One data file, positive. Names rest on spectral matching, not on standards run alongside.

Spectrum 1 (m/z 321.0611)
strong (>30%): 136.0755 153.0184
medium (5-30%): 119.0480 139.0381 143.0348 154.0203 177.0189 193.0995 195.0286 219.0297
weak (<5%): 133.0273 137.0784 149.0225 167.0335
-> Unassigned. RT 1.9 min.

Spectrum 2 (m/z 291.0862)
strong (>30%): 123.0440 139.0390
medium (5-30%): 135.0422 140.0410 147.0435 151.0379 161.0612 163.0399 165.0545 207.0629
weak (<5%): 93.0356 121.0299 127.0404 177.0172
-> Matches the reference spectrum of epicatechin. Formula C15H14O6, ion [M+H]+, structure Oc1cc(O)c2c(c1)OC(c1ccc(O)c(O)c1)C(O)C2. Could also be 3`,4,4`,5,7-Pentahydroxyflavan (Oc1cc(O)c2c(c1)OC(c1ccc(O)c(O)c1)CC2O). RT 1.9 min.
Assigned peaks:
  123.0440: C7H7O2+
  139.0390: C7H7O3+
  147.0435: C9H7O2+
  163.0399: C9H7O3+
  165.0545: C9H9O3+

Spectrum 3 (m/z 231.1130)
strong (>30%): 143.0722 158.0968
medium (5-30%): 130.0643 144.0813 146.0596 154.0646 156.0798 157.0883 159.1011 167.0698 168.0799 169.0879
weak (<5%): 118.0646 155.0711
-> Putatively Tetrahydroharman-3-carboxylic acid (C13H14N2O2, [M+H]+): CC1NC(C(=O)O)Cc2c1[nH]c1ccccc21. RT 1.9 min.
Assigned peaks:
  118.0646: C8H8N+
  130.0643: C9H8N+ indolylmethyl (quinolinium)
  143.0722: C10H9N+•
  144.0813: C10H10N+
  146.0596: C9H8NO+
  154.0646: C11H8N+
  157.0883: C11H11N+•
  158.0968: C11H12N+

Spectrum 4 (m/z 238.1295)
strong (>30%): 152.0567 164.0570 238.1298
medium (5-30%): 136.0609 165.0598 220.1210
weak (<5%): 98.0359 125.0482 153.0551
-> Likely formula C10H15N5O2 ([M+H]+, ion C10H16N5O2+). Class: Imidazopyrimidines. Confidence 0.99. RT 2.0 min.
Assigned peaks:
  152.0567: C5H6N5O+
  164.0570: C6H6N5O+
  238.1298: C10H16N5O2+ (precursor)

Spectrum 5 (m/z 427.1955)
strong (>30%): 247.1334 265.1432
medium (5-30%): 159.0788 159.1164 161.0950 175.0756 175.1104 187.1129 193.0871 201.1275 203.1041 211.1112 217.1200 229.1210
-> Likely formula C21H30O9 ([M+H]+, ion C21H31O9+). Confidence 0.92. RT 2.0 min.
Assigned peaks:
  159.1164: C12H15+
  175.0756: C11H11O2+
  187.1129: C13H15O+
  193.0871: C11H13O3+
  201.1275: C14H17O+
  211.1112: C15H15O+
  247.1334: C15H19O3+
  265.1432: C15H21O4+

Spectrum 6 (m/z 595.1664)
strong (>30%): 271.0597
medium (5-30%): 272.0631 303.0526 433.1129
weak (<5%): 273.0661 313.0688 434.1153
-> Composition C27H31O15+; not identified further. Class: Flavonoids. Confidence 1.00. RT 2.1 min.
Chance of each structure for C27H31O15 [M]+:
  Pelargonidin-3,5-di-beta-D-glucoside, OCC1OC(Oc2cc3c(OC4OC(CO)C(O)C(O)C4O)cc(O)cc3[o+]c2-c2ccc(O)cc2)C(O)C(O)C1O 0.10
  something else 0.90
Assigned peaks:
  271.0597: C15H11O5+
  433.1129: C21H21O10+

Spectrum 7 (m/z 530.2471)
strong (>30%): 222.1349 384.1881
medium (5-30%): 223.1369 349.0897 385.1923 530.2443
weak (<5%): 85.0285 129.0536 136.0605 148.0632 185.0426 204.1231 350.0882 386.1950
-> Likely formula C22H35N5O10 ([M+H]+, ion C22H36N5O10+). Class: Fatty Acyls. Confidence 0.98. RT 2.2 min.
Chance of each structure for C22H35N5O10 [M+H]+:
  CC(CCNc1ncnc2[nH]cnc12)COC1OC(COC2OC(C)C(O)C(O)C2O)C(O)C(O)C1O (in silico) 0.10
  something else 0.90
Assigned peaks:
  204.1231: C9H18NO4+
  222.1349: C10H16N5O+
  384.1881: C16H26N5O6+
  530.2443: C22H36N5O10+ (precursor)

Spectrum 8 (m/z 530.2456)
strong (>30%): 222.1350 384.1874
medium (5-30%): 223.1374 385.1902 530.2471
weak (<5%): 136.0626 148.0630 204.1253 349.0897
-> Likely formula C22H35N5O10 ([M+H]+, ion C22H36N5O10+). Confidence 0.99. RT 2.2 min.
Chance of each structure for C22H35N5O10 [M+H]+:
  CC(CCNc1ncnc2[nH]cnc12)COC1OC(COC2OC(C)C(O)C(O)C2O)C(O)C(O)C1O (in silico) 0.10
  something else 0.90
Assigned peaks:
  204.1253: C10H14N5+
  222.1350: C10H16N5O+
  530.2471: C22H36N5O10+ (precursor)

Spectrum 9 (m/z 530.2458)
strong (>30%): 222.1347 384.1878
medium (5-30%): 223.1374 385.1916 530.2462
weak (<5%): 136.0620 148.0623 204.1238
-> Likely formula C22H35N5O10 ([M+H]+, ion C22H36N5O10+). Class: Fatty Acyls. Confidence 0.99. RT 2.2 min.
Chance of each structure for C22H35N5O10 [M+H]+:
  CC(CCNc1ncnc2[nH]cnc12)COC1OC(COC2OC(C)C(O)C(O)C2O)C(O)C(O)C1O (in silico) 0.10
  something else 0.90
Assigned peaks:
  384.1878: C16H26N5O6+
  530.2462: C22H36N5O10+ (precursor)

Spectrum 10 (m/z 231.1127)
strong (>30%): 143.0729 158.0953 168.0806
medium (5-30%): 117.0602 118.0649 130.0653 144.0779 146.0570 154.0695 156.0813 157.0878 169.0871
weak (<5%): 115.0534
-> Tetrahydroharman-3-carboxylic acid, C13H14N2O2, [M+H]+, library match (level 2). SMILES c12ccccc1[nH]c1c2CC(C(=O)O)NC1C. RT 2.7 min.
Assigned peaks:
  118.0649: C8H8N+
  130.0653: C9H8N+ indolylmethyl (quinolinium)
  143.0729: C10H9N+•
  156.0813: C11H10N+
  157.0878: C11H11N+•
  168.0806: C12H10N+

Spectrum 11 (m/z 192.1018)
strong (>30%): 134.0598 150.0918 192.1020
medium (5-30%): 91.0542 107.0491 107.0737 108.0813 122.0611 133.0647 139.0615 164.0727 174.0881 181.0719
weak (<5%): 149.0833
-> Composition C11H14NO2+; not identified further. Class: Pyridines and derivatives. Confidence 1.00. RT 2.8 min.
Assigned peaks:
  91.0542: C7H7+
  107.0491: C7H7O+
  107.0737: C7H9N+•
  108.0813: C7H10N+
  122.0611: C7H8NO+
  133.0647: C9H9O+
  134.0598: C8H8NO+
  150.0918: C9H12NO+
  192.1020: C11H14NO2+ (precursor)

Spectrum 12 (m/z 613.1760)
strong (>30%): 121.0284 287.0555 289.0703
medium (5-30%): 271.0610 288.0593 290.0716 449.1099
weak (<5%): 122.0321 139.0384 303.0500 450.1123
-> Composition C27H33O16+; not identified further. Class: Flavonoids. Confidence 0.98. RT 2.9 min.
Assigned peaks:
  121.0284: C7H5O2+
  271.0610: C15H11O5+
  287.0555: C15H11O6+
  289.0703: C15H13O6+
  449.1099: C21H21O11+

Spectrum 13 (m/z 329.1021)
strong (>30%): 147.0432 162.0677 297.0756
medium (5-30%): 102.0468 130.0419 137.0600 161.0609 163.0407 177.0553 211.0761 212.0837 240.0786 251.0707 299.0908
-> Composition C18H17O6+; not identified further. Confidence 1.00. RT 2.9 min.
Assigned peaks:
  102.0468: C8H6+•
  130.0419: C9H6O+•
  137.0600: C8H9O2+
  161.0609: C10H9O2+
  162.0677: C10H10O2+•
  177.0553: C10H9O3+
  211.0761: C14H11O2+
  240.0786: C15H12O3+•
  251.0707: C16H11O3+
  297.0756: C17H13O5+
  299.0908: C17H15O5+

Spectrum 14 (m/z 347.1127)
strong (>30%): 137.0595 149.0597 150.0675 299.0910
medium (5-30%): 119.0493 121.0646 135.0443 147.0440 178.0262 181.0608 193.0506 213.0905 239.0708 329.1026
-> Composition C18H19O7+; not identified further. Confidence 1.00. RT 2.9 min.
Chance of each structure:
  guaiacylglycerol-beta-vanillic acid ether, COc1cc(C(O)C(CO)Oc2ccc(C(=O)O)cc2OC)ccc1O as [M+H-H2O]+ 0.27
  COc1cc(C2Oc3cc(C=O)cc(OC)c3OC2CO)ccc1O as [M+H]+ 0.05
  COc1cc(C2Oc3c(OC)cc(C(=O)O)cc3C2CO)ccc1O as [M+H]+ 0.05
  something else 0.63
Assigned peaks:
  119.0493: C8H7O+
  121.0646: C8H9O+
  135.0443: C8H7O2+
  137.0595: C8H9O2+
  147.0440: C9H7O2+
  149.0597: C9H9O2+
  150.0675: C9H10O2+•
  178.0262: C9H6O4+•
  193.0506: C10H9O4+
  213.0905: C14H13O2+
  239.0708: C15H11O3+
  299.0910: C17H15O5+
  329.1026: C18H17O6+

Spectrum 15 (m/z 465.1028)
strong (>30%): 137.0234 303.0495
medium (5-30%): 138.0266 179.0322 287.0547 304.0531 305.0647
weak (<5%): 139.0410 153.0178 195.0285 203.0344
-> Composition C21H21O12+; not identified further. Class: Flavonoids. Confidence 1.00. RT 3.0 min.
Assigned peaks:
  137.0234: C7H5O3+
  287.0547: C15H11O6+
  303.0495: C15H11O7+
  305.0647: C15H13O7+

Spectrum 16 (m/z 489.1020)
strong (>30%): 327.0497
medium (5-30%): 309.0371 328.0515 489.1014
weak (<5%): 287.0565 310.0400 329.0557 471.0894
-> Likely formula C21H22O12 ([M+Na]+, ion C21H22NaO12+). Confidence 0.96. RT 3.1 min.
Assigned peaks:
  309.0371: C15H10NaO6+
  327.0497: C17H11O7+
  471.0894: C21H20NaO11+
  489.1014: C21H22NaO12+ (precursor)

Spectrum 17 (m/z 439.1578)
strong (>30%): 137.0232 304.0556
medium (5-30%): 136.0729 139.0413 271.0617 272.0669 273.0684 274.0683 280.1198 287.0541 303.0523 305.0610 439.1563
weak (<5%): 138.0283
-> Not annotated. RT 3.3 min.

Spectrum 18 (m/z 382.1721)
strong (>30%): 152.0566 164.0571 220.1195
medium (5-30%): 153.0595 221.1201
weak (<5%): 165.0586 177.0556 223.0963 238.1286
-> Likely formula C16H23N5O6 ([M+H]+, ion C16H24N5O6+). Confidence 0.93. RT 3.4 min.
Assigned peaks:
  152.0566: C5H6N5O+
  164.0571: C6H6N5O+
  220.1195: C10H14N5O+
  238.1286: C9H20NO6+

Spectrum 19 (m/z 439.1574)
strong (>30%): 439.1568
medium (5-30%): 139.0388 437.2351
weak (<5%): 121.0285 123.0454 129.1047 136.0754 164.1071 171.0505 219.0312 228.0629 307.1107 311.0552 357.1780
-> Not annotated. RT 3.5 min.

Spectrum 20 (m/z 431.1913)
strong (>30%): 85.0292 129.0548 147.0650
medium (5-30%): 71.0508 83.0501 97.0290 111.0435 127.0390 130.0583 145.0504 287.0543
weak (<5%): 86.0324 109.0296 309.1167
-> Likely formula C20H30O10 ([M+H]+, ion C20H31O10+). Class: Organooxygen compounds. Confidence 0.95. RT 3.6 min.
Chance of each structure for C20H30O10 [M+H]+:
  CC1OC(OC2C(OCCc3ccccc3)OC(CO)C(O)C2O)C(O)C(O)C1O 0.06
  2-Phenylethyl D-rutinoside, CC1OC(OCC2OC(OCCc3ccccc3)C(O)C(O)C2O)C(O)C(O)C1O 0.04
  something else 0.90
Assigned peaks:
  83.0501: C5H7O+
  85.0292: C4H5O2+
  97.0290: C5H5O2+
  111.0435: C6H7O2+
  127.0390: C6H7O3+
  129.0548: C6H9O3+
  145.0504: C6H9O4+
  147.0650: C6H11O4+

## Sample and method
Source given for the study: food metagenome
Instrument: maXis
Sample metadata: material: Pomegranate_raw; method: C18 RP-UHPLC, positive mode LC-MS/MS, Bruker maXis Impact; food description: pomegranite; extract: ethanol
Project: GFOP - Food - Plate22 grain complex
